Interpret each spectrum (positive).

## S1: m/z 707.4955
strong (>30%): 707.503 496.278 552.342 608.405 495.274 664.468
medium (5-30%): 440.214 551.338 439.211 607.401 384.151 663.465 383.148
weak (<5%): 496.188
Not annotated. Observed at 789 s.

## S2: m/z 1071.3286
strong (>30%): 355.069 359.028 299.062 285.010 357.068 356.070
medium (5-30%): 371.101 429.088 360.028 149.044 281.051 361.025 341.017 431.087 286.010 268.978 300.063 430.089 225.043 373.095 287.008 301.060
Not annotated. Observed at 798 s.

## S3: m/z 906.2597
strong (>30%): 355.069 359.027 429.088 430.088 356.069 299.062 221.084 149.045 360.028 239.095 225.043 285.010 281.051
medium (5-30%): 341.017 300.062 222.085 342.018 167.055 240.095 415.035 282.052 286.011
No annotation. Observed at 804 s.

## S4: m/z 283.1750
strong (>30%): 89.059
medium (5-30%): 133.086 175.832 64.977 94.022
Composition C12H27O7+; not identified further. Possibly formed in the source. Observed at 816 s.
Annotated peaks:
89.059 = C4H9O2+ (loss of C8H18O5)
133.086 = C6H13O3+ (loss of C6H14O4)

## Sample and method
Organism or sample type: Amycolatopsis japonicum
Instrument: Orbitrap ID-X
Preparation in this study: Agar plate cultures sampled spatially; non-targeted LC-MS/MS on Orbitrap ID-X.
Genotype: EDDS gene deletion mutant
Setting: agar plate
Title: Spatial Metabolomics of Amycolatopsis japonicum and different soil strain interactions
